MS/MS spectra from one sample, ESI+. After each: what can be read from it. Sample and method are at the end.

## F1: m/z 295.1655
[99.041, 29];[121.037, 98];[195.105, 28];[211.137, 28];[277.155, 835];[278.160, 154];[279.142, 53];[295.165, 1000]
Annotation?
Formula only (level 4): ion C15H23N2O4+; adduct uncertain. Retention time: 179 s.

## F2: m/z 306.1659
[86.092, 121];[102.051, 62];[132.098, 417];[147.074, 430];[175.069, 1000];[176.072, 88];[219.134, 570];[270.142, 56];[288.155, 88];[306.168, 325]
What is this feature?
Likely formula C12H23N3O6 ([M+H]+, ion C12H24N3O6+). Class: Polypeptides. Retention time: 55 s.
Structure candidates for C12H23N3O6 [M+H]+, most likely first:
- 0.30 Ser-Ser-Leu, CC(C)CC(NC(=O)C(CO)NC(=O)C(N)CO)C(=O)O
- 0.11 Ser-Ser-Ile, CCC(C)C(NC(=O)C(CO)NC(=O)C(N)CO)C(=O)O
- 0.59 none of these

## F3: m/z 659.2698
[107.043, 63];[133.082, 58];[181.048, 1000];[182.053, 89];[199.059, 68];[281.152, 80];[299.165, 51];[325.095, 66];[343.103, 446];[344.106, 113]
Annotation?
Composition C34H43O13+; not identified further. Retention time: 183 s.

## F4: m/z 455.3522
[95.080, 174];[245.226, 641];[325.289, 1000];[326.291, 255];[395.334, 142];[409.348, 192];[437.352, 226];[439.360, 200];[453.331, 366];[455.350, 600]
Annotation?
Main product ions: 409.348 C29H45O+, 325.289 C24H37+, 245.226 C18H29+. Composition C30H47O3+; not identified further. Retention time: 313 s.

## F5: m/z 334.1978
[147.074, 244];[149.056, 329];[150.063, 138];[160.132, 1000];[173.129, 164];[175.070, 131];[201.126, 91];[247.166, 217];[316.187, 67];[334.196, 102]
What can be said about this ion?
Assigned ions: 160.132 C8H18NO2+, 149.056 C4H9N2O4+. Likely formula C14H27N3O6 ([M+H]+, ion C14H28N3O6+). Class: Polypeptides. Retention time: 152 s.
Structure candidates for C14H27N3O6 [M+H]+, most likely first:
- 0.12 CCOC(=O)C(CC(C)C)NC(=O)C(CO)NC(=O)C(N)CO (in silico)
- 0.88 none of these

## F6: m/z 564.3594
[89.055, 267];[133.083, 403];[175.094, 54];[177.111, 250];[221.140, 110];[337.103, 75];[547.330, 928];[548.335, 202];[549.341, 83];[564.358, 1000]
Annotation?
C24H50O13, seen as [M+NH4]+; assigned to dodecaethylene glycol, OCCOCCOCCOCCOCCOCCOCCOCCOCCOCCOCCOCCO. Class: Organooxygen compounds. Retention time: 156 s.
Structure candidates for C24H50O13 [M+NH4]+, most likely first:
- 0.94 dodecaethylene glycol, OCCOCCOCCOCCOCCOCCOCCOCCOCCOCCOCCOCCO
- 0.06 none of these

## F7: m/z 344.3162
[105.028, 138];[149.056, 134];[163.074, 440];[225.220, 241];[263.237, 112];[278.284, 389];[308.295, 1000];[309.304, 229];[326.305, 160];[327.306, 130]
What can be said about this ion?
Composition C20H42NO3+; not identified further. Retention time: 254 s.

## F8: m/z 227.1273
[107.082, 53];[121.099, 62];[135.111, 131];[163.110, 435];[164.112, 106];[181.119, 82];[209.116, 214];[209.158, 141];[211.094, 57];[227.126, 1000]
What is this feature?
Assigned ions: 209.116 C12H17O3+, 163.110 C11H15O+. Composition C12H19O4+; not identified further. Retention time: 189 s.

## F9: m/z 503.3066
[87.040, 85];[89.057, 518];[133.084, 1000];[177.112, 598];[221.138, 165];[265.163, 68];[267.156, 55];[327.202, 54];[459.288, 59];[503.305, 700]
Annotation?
Composition C22H47O12+; not identified further. Class: Organooxygen compounds. Retention time: 154 s.

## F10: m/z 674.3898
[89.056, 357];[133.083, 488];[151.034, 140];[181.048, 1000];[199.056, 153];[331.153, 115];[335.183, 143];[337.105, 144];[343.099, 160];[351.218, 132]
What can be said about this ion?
Unknown. Retention time: 180 s.

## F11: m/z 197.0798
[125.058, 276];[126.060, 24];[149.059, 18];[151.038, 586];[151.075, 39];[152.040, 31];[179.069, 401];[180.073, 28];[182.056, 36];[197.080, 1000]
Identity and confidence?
Composition C10H13O4+; not identified further. Class: Organooxygen compounds. Retention time: 136 s.

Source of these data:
Species: Homo sapiens
Acquired on: maXis
This injection: material: skin; clinical group: healthy
Dataset: DrugMetabolism
